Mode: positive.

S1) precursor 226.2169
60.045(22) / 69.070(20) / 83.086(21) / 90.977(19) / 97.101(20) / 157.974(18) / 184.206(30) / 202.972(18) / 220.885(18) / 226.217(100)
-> Composition C14H28NO+; not identified further. Confidence 1.00. Eluted at 11.9 min.
Assigned peaks: 60.045 C2H6NO+ | 69.070 C5H9+ | 83.086 C6H11+ | 97.101 C7H13+ | 184.206 C12H26N+ loss of C2H2O | 226.217 precursor

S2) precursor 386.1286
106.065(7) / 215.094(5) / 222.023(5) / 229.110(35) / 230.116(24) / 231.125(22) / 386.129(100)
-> Ion C18H20N5O3S+, likely [M+H]+ of C18H19N5O3S; structure open. Likely class: Benzene and substituted derivatives. Confidence 0.97. Eluted at 5.2 min.
Assigned peaks: 106.065 C7H8N+ | 215.094 C11H11N4O+ | 230.116 C12H14N4O+• | 231.125 C12H15N4O+ | 386.129 precursor
Candidates for C18H19N5O3S [M+H]+, with the chance of each: Nc1ccc(S(=O)(=O)Nc2nc3ccccc3nc2N2CCOCC2)cc1 11% | something else 89%

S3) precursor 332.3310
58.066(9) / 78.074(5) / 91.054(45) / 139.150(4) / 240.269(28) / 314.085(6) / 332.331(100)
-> [M]+ of C23H42N: Benzyl-dimethyl-tetradecylammonium, CCCCCCCCCCCCCC[N+](C)(C)Cc1ccccc1, or an isomer much like it. Likely class: Benzene and substituted derivatives. Confidence 0.95. Eluted at 6.9 min.
Assigned peaks: 58.066 C3H8N+ | 91.054 C7H7+ | 240.269 C16H34N+ loss of C7H8 | 332.331 precursor
Candidates for C23H42N [M]+, with the chance of each: Benzyl-dimethyl-tetradecylammonium, CCCCCCCCCCCCCC[N+](C)(C)Cc1ccccc1 95% | something else 5%

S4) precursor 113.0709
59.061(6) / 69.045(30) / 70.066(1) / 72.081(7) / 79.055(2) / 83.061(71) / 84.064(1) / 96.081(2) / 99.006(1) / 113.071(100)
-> Composition C5H9N2O+; not identified further. Confidence 1.00. Eluted at 11.7 min.
Assigned peaks: 59.061 C2H7N2+ loss of C3H2O | 69.045 C3H5N2+ loss of C2H4O | 83.061 C4H7N2+ loss of CH2O | 113.071 precursor
Candidates for C5H8N2O [M+H]+, with the chance of each: OCCn1ccnc1 14% | something else 86%

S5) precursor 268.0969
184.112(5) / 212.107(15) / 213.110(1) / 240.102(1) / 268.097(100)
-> Composition C16H14NO3+; not identified further. Likely class: Coumarins and derivatives. Confidence 0.99. Eluted at 5.4 min.
Assigned peaks: 184.112 C13H14N+ loss of C3O3 | 212.107 C14H14NO+ loss of C2O2 | 240.102 C15H14NO2+ loss of CO | 268.097 precursor
Candidates for C16H15NO4 [M+H-H2O]+, with the chance of each: Coumarin 343, O=C(O)c1cc2cc3c4c(c2oc1=O)CCCN4CCC3 30% | something else 70%

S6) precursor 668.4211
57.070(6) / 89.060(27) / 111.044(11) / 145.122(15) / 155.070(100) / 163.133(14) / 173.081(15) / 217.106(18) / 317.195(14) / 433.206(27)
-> Ion C32H62NO13+, likely [M+NH4]+ of C32H58O13; structure open. Likely class: Carboxylic acids and derivatives. Confidence 0.99. Eluted at 6.8 min.
Assigned peaks: 57.070 C4H9+ | 89.060 C4H9O2+ | 111.044 C6H7O2+ | 145.122 C8H17O2+ | 155.070 C8H11O3+ | 163.133 C8H19O3+ | 173.081 C8H13O4+ | 217.106 C10H17O5+ | 317.195 C16H29O6+
Candidates for C32H58O13 [M+NH4]+, with the chance of each: CCCCOCCOCCOC(=O)CCCCC(=O)OCCOCCOC(=O)CCCCC(=O)OCCOCCOCCCC (in silico) 20% | something else 80%

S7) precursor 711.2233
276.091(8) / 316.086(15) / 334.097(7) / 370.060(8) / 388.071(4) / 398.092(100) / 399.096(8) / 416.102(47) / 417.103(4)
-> No confident match or formula. Eluted at 5.4 min.

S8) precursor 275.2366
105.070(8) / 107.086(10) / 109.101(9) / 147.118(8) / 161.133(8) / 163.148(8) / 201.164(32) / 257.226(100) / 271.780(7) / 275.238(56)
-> Ion C19H31O+, likely [M+H]+ of C19H30O; structure open. Confidence 1.00. Eluted at 7.0 min.
Assigned peaks: 105.070 C8H9+ | 107.086 C8H11+ | 109.101 C8H13+ | 147.118 C11H15+ | 161.133 C12H17+ | 163.148 C12H19+ | 201.164 C15H21+ loss of C4H10O | 257.226 C19H29+ loss of H2O | 275.238 precursor
Candidates for C19H30O [M+H]+, with the chance of each: Androstenol, CC12C=CCC1C1CCC3CC(O)CCC3(C)C1CC2 42% | (5alpha)-androstan-17-one, CC12CCC3C(CCC4CCCCC43C)C1CCC2=O 8% | CC12CCCC1C1CCC3C(=O)CCCC3(C)C1CC2 6% | C=C1CCC2C3CCC4CC(O)CCC4C3CCC12C 3% | something else 41%

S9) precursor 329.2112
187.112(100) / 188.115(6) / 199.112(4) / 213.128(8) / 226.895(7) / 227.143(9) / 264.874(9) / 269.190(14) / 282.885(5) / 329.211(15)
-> Ion C21H29O3+, likely [M+H]+ of C21H28O3; structure open. Likely class: Prenol lipids. Confidence 0.97. Eluted at 7.0 min.
Assigned peaks: 187.112 C13H15O+ | 213.128 C15H17O+ | 227.143 C16H19O+ | 269.190 C19H25O+ loss of C2H4O2 | 329.211 precursor
Candidates for C21H28O3 [M+H]+, with the chance of each: methyl 7-oxodehydroabietate, COC(=O)C1(C)CCCC2(C)c3ccc(C(C)C)cc3C(=O)CC12 49% | COC(=O)C1(C)CCCC2(C)c3cc(O)c(C(C)C)cc3C=CC12 14% | C=C(C)c1cc(O)cc2c1CCC1C(C)(C(=O)OC)CCCC21C 6% | something else 31%

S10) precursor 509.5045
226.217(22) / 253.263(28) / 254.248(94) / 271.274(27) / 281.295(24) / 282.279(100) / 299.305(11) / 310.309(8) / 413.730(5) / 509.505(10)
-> Ion C32H65N2O2+, likely [M+H]+ of C32H64N2O2; structure open. Likely class: Fatty Acyls. Confidence 0.93. Eluted at 10.4 min.
Assigned peaks: 226.217 C14H28NO+ | 253.263 C16H33N2+ | 254.248 C16H32NO+ | 271.274 C16H35N2O+ | 281.295 C18H37N2+ | 282.279 C18H36NO+ | 299.305 C18H39N2O+ | 509.505 precursor
Candidates for C32H64N2O2 [M+H]+, with the chance of each: N-[2-(tetradecanoylamino)ethyl]hexadecanamide, CCCCCCCCCCCCCCCC(=O)NCCNC(=O)CCCCCCCCCCCCC 50% | something else 50%

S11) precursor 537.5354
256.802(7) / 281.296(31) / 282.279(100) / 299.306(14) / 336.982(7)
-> Ion C34H69N2O2+, likely [M+H]+ of C34H68N2O2; structure open. Likely class: Fatty Acyls. Confidence 0.99. Eluted at 9.3 min.
Assigned peaks: 281.296 C18H37N2+ | 282.279 C18H36NO+ | 299.306 C18H39N2O+
Candidates for C34H68N2O2 [M+H]+, with the chance of each: N-[2-(hexadecanoylamino)ethyl]hexadecanamide, CCCCCCCCCCCCCCCC(=O)NCCNC(=O)CCCCCCCCCCCCCCC 53% | something else 47%

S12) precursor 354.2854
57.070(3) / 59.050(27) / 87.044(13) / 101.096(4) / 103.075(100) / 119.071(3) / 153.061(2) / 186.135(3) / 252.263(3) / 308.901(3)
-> Ion C17H40NO6+, likely [M+NH4]+ of C17H36O6; structure open. Likely class: Organooxygen compounds. Confidence 0.93. Eluted at 5.7 min.
Assigned peaks: 59.050 C3H7O+ | 87.044 C4H7O2+ | 101.096 C6H13O+ | 103.075 C5H11O2+
Candidates for C17H36O6 [M+NH4]+, with the chance of each: CCCCOCCOCCOCOCCOCCOCCCC 42% | something else 58%

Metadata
Acquired on: Q Exactive
Study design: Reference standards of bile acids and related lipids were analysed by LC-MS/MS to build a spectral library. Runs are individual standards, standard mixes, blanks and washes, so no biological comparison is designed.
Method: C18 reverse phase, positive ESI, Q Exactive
Material: bile acid standard mix
Run type: standard
Dataset: ONR Primary Bile acids
Repository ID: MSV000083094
